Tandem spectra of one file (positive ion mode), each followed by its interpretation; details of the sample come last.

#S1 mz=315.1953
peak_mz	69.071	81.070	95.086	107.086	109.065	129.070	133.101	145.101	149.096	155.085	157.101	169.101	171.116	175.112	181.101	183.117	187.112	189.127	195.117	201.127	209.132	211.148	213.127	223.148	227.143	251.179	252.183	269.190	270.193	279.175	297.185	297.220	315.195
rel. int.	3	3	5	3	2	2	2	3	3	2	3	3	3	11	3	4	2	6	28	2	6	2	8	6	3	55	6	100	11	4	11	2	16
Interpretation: Composition C20H27O3+; not identified further. Estimated probability 1.00. It comes off at 4.4 min.
Peak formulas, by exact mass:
  95.086 = C7H11+
  175.112 = C12H15O+
  189.127 = C13H17O+
  195.117 = C15H15+
  209.132 = C16H17+
  213.127 = C15H17O+
  223.148 = C17H19+
  251.179 = C19H23+
  269.190 = C19H25O+
  279.175 = C20H23O+
  297.185 = C20H25O2+
  315.195 = C20H27O3+ (precursor)

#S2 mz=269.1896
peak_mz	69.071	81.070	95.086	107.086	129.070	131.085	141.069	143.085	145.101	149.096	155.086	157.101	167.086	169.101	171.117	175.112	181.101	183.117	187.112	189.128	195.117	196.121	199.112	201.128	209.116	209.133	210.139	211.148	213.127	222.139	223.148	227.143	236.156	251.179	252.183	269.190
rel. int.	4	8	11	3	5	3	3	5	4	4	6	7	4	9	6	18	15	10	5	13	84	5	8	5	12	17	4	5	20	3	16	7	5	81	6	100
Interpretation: Composition C19H25O+; not identified further. Estimated probability 1.00. May be an in-source fragment of S1. It comes off at 4.4 min.
Peak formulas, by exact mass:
  69.071 = C5H9+
  81.070 = C6H9+
  95.086 = C7H11+
  129.070 = C10H9+
  143.085 = C11H11+
  145.101 = C11H13+
  149.096 = C10H13O+
  155.086 = C12H11+
  157.101 = C12H13+
  167.086 = C13H11+
  169.101 = C13H13+
  171.117 = C13H15+
  175.112 = C12H15O+
  181.101 = C14H13+
  183.117 = C14H15+
  187.112 = C13H15O+
  189.128 = C13H17O+
  195.117 = C15H15+
  199.112 = C14H15O+
  201.128 = C14H17O+
  209.133 = C16H17+
  211.148 = C16H19+
  213.127 = C15H17O+
  223.148 = C17H19+
  227.143 = C16H19O+
  251.179 = C19H23+
  269.190 = C19H25O+ (precursor)

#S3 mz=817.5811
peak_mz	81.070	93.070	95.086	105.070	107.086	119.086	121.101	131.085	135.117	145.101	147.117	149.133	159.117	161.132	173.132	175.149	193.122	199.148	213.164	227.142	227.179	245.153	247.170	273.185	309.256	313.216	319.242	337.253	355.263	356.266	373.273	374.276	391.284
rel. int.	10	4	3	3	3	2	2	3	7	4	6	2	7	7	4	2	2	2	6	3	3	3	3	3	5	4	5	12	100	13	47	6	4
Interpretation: Composition C48H81O10+; not identified further. Estimated probability 1.00. It comes off at 4.4 min.
Peak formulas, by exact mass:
  81.070 = C6H9+
  93.070 = C7H9+
  135.117 = C10H15+
  145.101 = C11H13+
  147.117 = C11H15+
  159.117 = C12H15+
  161.132 = C12H17+
  213.164 = C16H21+
  319.242 = C24H31+
  337.253 = C24H33O+
  355.263 = C24H35O2+
  373.273 = C24H37O3+
Ranked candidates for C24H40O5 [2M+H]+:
  Muricholic acid, CC(CCC(=O)O)C1CCC2C3C(O)C(O)C4CC(O)CCC4(C)C3CCC12C: 0.30
  not listed: 0.70

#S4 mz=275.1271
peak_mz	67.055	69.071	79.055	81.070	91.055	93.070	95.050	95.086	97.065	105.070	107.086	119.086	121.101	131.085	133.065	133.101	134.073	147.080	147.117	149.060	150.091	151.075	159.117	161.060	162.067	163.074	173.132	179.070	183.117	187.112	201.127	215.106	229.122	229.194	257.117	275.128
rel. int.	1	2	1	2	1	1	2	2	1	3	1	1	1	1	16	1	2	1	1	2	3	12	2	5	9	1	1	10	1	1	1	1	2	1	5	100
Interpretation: Composition C16H19O4+; not identified further. Estimated probability 1.00. It comes off at 4.4 min.
Peak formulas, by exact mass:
  67.055 = C5H7+
  69.071 = C5H9+
  79.055 = C6H7+
  81.070 = C6H9+
  91.055 = C7H7+
  93.070 = C7H9+
  95.050 = C6H7O+
  95.086 = C7H11+
  97.065 = C6H9O+
  105.070 = C8H9+
  107.086 = C8H11+
  119.086 = C9H11+
  121.101 = C9H13+
  131.085 = C10H11+
  133.065 = C9H9O+
  133.101 = C10H13+
  147.080 = C10H11O+
  147.117 = C11H15+
  149.060 = C9H9O2+
  151.075 = C9H11O2+
  159.117 = C12H15+
  161.060 = C10H9O2+
  162.067 = C10H10O2+•
  173.132 = C13H17+
  179.070 = C10H11O3+
  183.117 = C14H15+
  187.112 = C13H15O+
  201.127 = C14H17O+
  215.106 = C14H15O2+
  229.122 = C15H17O2+
  257.117 = C16H17O3+
  275.128 = C16H19O4+ (precursor)

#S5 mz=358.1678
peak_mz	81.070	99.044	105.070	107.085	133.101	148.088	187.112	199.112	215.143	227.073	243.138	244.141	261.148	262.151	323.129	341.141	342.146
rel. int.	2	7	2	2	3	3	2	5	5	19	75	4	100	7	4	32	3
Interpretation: Likely formula C17H24O5S ([M+NH4]+, ion C17H28NO5S+). Estimated probability 0.97. It comes off at 4.4 min.
Peak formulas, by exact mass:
  99.044 = C5H7O2+
  199.112 = C14H15O+
  215.143 = C15H19O+
  227.073 = C11H15O3S+
  243.138 = C16H19O2+
  261.148 = C16H21O3+
  341.141 = C17H25O5S+

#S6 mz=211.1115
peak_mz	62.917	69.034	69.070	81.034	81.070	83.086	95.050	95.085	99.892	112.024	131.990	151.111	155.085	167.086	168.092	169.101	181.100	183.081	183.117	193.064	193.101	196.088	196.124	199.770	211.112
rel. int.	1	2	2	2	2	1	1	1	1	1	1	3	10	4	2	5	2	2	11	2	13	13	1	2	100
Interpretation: Composition C15H15O+; not identified further. Estimated probability 1.00. It comes off at 4.4 min.
Peak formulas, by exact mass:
  69.034 = C4H5O+
  69.070 = C5H9+
  81.034 = C5H5O+
  81.070 = C6H9+
  95.050 = C6H7O+
  95.085 = C7H11+
  155.085 = C12H11+
  167.086 = C13H11+
  169.101 = C13H13+
  183.081 = C13H11O+
  183.117 = C14H15+
  193.101 = C15H13+
  196.088 = C14H12O+•
  211.112 = C15H15O+ (precursor)

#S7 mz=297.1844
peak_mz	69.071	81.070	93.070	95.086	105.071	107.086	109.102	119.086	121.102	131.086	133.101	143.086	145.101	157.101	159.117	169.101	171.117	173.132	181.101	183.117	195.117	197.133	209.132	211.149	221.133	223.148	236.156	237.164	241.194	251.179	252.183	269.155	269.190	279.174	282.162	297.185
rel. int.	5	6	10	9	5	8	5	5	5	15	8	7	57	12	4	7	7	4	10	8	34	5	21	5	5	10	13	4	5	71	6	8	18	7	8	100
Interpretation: Composition C20H25O2+; not identified further. Class: Prenol lipids. Estimated probability 1.00. It comes off at 4.4 min.
Peak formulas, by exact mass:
  69.071 = C5H9+
  81.070 = C6H9+
  93.070 = C7H9+
  95.086 = C7H11+
  105.071 = C8H9+
  107.086 = C8H11+
  109.102 = C8H13+
  119.086 = C9H11+
  121.102 = C9H13+
  131.086 = C10H11+
  133.101 = C10H13+
  143.086 = C11H11+
  145.101 = C11H13+
  157.101 = C12H13+
  159.117 = C12H15+
  169.101 = C13H13+
  171.117 = C13H15+
  173.132 = C13H17+
  181.101 = C14H13+
  183.117 = C14H15+
  195.117 = C15H15+
  197.133 = C15H17+
  209.132 = C16H17+
  211.149 = C16H19+
  221.133 = C17H17+
  223.148 = C17H19+
  236.156 = C18H20+•
  237.164 = C18H21+
  241.194 = C18H25+
  251.179 = C19H23+
  269.155 = C18H21O2+
  269.190 = C19H25O+
  279.174 = C20H23O+
  282.162 = C19H22O2+•
  297.185 = C20H25O2+ (precursor)

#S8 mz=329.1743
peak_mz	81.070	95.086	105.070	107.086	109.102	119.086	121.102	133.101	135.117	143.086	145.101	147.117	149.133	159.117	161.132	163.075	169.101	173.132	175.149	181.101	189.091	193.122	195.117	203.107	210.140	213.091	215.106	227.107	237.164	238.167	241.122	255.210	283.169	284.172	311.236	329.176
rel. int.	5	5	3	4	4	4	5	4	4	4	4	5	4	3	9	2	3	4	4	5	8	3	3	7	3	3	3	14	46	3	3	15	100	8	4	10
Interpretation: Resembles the [M+H]+ spectrum of Gibberellin A12 (C=C1CC23CC1CCC2C1(C)CCCC(C)(C(=O)O)C1C3C(=O)O, m/z 333.2060); the precursor differs by -H4. Likely C20H24O4, observed as [M+H]+. The scaffold is a hypothesis. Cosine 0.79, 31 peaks. It comes off at 4.4 min.
Peak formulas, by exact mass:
  81.070 = C6H9+
  95.086 = C7H11+
  105.070 = C8H9+
  107.086 = C8H11+
  109.102 = C8H13+
  119.086 = C9H11+
  121.102 = C9H13+
  133.101 = C10H13+
  135.117 = C10H15+
  143.086 = C11H11+
  145.101 = C11H13+
  147.117 = C11H15+
  149.133 = C11H17+
  159.117 = C12H15+
  161.132 = C12H17+
  169.101 = C13H13+
  173.132 = C13H17+
  181.101 = C14H13+
  189.091 = C12H13O2+
  193.122 = C12H17O2+
  195.117 = C15H15+
  213.091 = C14H13O2+
  227.107 = C15H15O2+
  237.164 = C18H21+
  283.169 = C19H23O2+
  329.176 = C20H25O4+ (precursor)

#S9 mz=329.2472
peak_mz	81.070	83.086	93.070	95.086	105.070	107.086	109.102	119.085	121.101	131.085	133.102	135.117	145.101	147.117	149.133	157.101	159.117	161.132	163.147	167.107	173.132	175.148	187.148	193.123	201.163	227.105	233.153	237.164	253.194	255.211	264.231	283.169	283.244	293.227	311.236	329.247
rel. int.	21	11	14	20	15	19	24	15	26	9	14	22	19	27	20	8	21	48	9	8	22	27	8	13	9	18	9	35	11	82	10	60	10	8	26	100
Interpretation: Composition C22H33O2+; not identified further. May be an in-source fragment. Estimated probability 0.95. It comes off at 4.5 min.
Peak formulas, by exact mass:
  81.070 = C6H9+
  83.086 = C6H11+
  93.070 = C7H9+
  95.086 = C7H11+
  105.070 = C8H9+
  107.086 = C8H11+
  109.102 = C8H13+
  119.085 = C9H11+
  121.101 = C9H13+
  131.085 = C10H11+
  133.102 = C10H13+
  135.117 = C10H15+
  145.101 = C11H13+
  147.117 = C11H15+
  149.133 = C11H17+
  157.101 = C12H13+
  159.117 = C12H15+
  161.132 = C12H17+
  163.147 = C12H19+
  167.107 = C10H15O2+
  173.132 = C13H17+
  175.148 = C13H19+
  187.148 = C14H19+
  193.123 = C12H17O2+
  201.163 = C15H21+
  233.153 = C15H21O2+
  255.211 = C19H27+
  293.227 = C22H29+
  311.236 = C22H31O+
  329.247 = C22H33O2+ (precursor)

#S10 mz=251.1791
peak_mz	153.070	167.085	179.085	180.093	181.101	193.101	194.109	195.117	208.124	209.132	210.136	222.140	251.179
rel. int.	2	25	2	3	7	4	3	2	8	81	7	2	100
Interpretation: Composition C19H23+; not identified further. Estimated probability 1.00. It comes off at 4.5 min.
Peak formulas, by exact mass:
  167.085 = C13H11+
  181.101 = C14H13+
  193.101 = C15H13+
  208.124 = C16H16+•
  209.132 = C16H17+
  251.179 = C19H23+ (precursor)

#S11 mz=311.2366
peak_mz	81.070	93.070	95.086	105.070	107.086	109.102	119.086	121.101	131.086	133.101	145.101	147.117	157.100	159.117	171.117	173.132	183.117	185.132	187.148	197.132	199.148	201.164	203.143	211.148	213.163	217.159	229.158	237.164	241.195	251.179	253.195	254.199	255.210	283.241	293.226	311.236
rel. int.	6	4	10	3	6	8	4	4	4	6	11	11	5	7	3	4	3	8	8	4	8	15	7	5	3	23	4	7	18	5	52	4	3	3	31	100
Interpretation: Composition C22H31O+; not identified further. Estimated probability 0.99. It comes off at 4.5 min.
Peak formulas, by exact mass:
  81.070 = C6H9+
  93.070 = C7H9+
  95.086 = C7H11+
  105.070 = C8H9+
  107.086 = C8H11+
  109.102 = C8H13+
  119.086 = C9H11+
  121.101 = C9H13+
  131.086 = C10H11+
  133.101 = C10H13+
  145.101 = C11H13+
  147.117 = C11H15+
  157.100 = C12H13+
  159.117 = C12H15+
  171.117 = C13H15+
  173.132 = C13H17+
  183.117 = C14H15+
  185.132 = C14H17+
  187.148 = C14H19+
  197.132 = C15H17+
  199.148 = C15H19+
  201.164 = C15H21+
  203.143 = C14H19O+
  211.148 = C16H19+
  213.163 = C16H21+
  217.159 = C15H21O+
  237.164 = C18H21+
  241.195 = C18H25+
  251.179 = C19H23+
  253.195 = C19H25+
  255.210 = C19H27+
  283.241 = C21H31+
  293.226 = C22H29+
  311.236 = C22H31O+ (precursor)

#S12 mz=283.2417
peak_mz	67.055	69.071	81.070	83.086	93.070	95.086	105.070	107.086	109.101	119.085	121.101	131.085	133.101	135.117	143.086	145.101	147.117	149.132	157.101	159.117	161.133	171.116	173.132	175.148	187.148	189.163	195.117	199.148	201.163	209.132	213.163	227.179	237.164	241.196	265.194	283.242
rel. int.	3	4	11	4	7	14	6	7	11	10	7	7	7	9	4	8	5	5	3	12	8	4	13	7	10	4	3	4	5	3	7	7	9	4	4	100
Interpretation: Composition C21H31+; not identified further. Estimated probability 0.99. It comes off at 4.5 min.
Peak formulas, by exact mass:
  67.055 = C5H7+
  69.071 = C5H9+
  81.070 = C6H9+
  83.086 = C6H11+
  93.070 = C7H9+
  95.086 = C7H11+
  105.070 = C8H9+
  107.086 = C8H11+
  109.101 = C8H13+
  119.085 = C9H11+
  121.101 = C9H13+
  131.085 = C10H11+
  133.101 = C10H13+
  135.117 = C10H15+
  143.086 = C11H11+
  145.101 = C11H13+
  147.117 = C11H15+
  149.132 = C11H17+
  157.101 = C12H13+
  159.117 = C12H15+
  161.133 = C12H17+
  171.116 = C13H15+
  173.132 = C13H17+
  175.148 = C13H19+
  187.148 = C14H19+
  189.163 = C14H21+
  199.148 = C15H19+
  201.163 = C15H21+
  213.163 = C16H21+
  227.179 = C17H23+
  241.196 = C18H25+
  283.242 = C21H31+ (precursor)
Ranked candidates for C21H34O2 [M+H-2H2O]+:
  C=CC1CCC2C3C(O)CC4CC(O)CCC4(C)C3CCC12C: 0.06
  C=CC1CCC2C3CCC4CC(O)CCC4(C)C3CC(O)C12C: 0.06
  pregnenediol, CC(O)C1CCC2C3CC=C4CC(O)CCC4(C)C3CCC12C: 0.05
  not listed: 0.83

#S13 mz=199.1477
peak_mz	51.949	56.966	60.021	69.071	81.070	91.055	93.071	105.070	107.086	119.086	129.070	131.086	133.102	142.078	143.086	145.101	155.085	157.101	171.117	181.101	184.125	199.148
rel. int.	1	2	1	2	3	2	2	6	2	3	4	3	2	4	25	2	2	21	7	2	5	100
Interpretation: Composition C15H19+; not identified further. Estimated probability 1.00. It comes off at 4.5 min.
Peak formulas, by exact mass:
  69.071 = C5H9+
  81.070 = C6H9+
  91.055 = C7H7+
  93.071 = C7H9+
  105.070 = C8H9+
  107.086 = C8H11+
  119.086 = C9H11+
  129.070 = C10H9+
  131.086 = C10H11+
  133.102 = C10H13+
  142.078 = C11H10+•
  143.086 = C11H11+
  145.101 = C11H13+
  155.085 = C12H11+
  157.101 = C12H13+
  171.117 = C13H15+
  184.125 = C14H16+•
  199.148 = C15H19+ (precursor)

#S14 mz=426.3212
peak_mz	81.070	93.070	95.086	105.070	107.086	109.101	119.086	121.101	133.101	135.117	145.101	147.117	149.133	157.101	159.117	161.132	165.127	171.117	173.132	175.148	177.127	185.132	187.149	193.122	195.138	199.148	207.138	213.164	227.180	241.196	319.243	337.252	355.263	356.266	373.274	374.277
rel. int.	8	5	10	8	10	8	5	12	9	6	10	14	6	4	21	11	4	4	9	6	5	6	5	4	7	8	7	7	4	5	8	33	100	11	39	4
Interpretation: [M+NH4]+ of C24H40O5. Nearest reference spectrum cholic acid, CC(CCC(=O)O)C1CCC2C3C(O)CC4CC(O)CCC4(C)C3CC(O)C12C; the fit is partial, so an isomer is as likely. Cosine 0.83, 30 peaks. It comes off at 4.5 min.
Peak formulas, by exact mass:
  81.070 = C6H9+
  93.070 = C7H9+
  95.086 = C7H11+
  105.070 = C8H9+
  107.086 = C8H11+
  109.101 = C8H13+
  119.086 = C9H11+
  121.101 = C9H13+
  133.101 = C10H13+
  135.117 = C10H15+
  145.101 = C11H13+
  147.117 = C11H15+
  149.133 = C11H17+
  159.117 = C12H15+
  161.132 = C12H17+
  173.132 = C13H17+
  175.148 = C13H19+
  185.132 = C14H17+
  187.149 = C14H19+
  199.148 = C15H19+
  207.138 = C13H19O2+
  213.164 = C16H21+
  227.180 = C17H23+
  337.252 = C24H33O+
  355.263 = C24H35O2+
  373.274 = C24H37O3+

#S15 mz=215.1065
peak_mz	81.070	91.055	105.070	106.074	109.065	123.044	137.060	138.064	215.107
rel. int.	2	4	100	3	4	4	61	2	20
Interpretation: Composition C14H15O2+; not identified further. Estimated probability 1.00. It comes off at 4.6 min.
Peak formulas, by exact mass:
  105.070 = C8H9+
  109.065 = C7H9O+
  123.044 = C7H7O2+
  137.060 = C8H9O2+
  215.107 = C14H15O2+ (precursor)

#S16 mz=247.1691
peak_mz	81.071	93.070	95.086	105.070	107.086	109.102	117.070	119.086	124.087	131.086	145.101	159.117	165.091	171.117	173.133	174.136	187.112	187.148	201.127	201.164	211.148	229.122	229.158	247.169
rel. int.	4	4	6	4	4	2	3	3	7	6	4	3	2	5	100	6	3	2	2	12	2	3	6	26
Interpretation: Composition C16H23O2+; not identified further. Estimated probability 1.00. It comes off at 4.6 min.
Peak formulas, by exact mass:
  81.071 = C6H9+
  93.070 = C7H9+
  95.086 = C7H11+
  105.070 = C8H9+
  107.086 = C8H11+
  131.086 = C10H11+
  145.101 = C11H13+
  171.117 = C13H15+
  173.133 = C13H17+
  201.164 = C15H21+
  229.158 = C16H21O+
  247.169 = C16H23O2+ (precursor)

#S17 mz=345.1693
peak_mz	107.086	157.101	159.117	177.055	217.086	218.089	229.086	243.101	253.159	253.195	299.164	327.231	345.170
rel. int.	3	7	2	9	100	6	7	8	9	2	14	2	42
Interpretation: Composition C20H25O5+; not identified further. Estimated probability 1.00. It comes off at 4.6 min.
Peak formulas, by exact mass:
  157.101 = C12H13+
  177.055 = C10H9O3+
  217.086 = C13H13O3+
  229.086 = C14H13O3+
  243.101 = C15H15O3+
  253.159 = C18H21O+
  299.164 = C19H23O3+
  345.170 = C20H25O5+ (precursor)

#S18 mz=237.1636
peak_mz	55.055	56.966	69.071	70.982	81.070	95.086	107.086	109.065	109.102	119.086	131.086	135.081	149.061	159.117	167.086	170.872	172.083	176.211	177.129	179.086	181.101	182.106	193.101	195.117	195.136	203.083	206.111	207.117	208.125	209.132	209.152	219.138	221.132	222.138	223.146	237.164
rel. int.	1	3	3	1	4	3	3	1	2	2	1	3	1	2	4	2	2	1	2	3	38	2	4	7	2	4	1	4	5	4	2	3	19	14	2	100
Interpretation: Composition C18H21+; not identified further. Estimated probability 0.93. It comes off at 4.6 min.
Peak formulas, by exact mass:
  69.071 = C5H9+
  81.070 = C6H9+
  95.086 = C7H11+
  107.086 = C8H11+
  109.102 = C8H13+
  119.086 = C9H11+
  159.117 = C12H15+
  167.086 = C13H11+
  179.086 = C14H11+
  181.101 = C14H13+
  193.101 = C15H13+
  195.117 = C15H15+
  207.117 = C16H15+
  208.125 = C16H16+•
  221.132 = C17H17+
  237.164 = C18H21+ (precursor)

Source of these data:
Sample origin: Rattus norvegicus
Acquired on: Q Exactive
Preparation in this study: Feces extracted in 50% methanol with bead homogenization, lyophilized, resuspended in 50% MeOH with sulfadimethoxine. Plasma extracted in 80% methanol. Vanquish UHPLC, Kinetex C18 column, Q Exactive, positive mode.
Extract: methanol-water methanol-water (1:1)
Method: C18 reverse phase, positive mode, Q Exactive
Time: time point 2
Strain: Sprague Dawley
Material: feces
Latitude and longitude as deposited: 42.06 N, 87.67 W
Treatment: control diet
Dataset: ONR Primary - Stool and Plasma
Keywords: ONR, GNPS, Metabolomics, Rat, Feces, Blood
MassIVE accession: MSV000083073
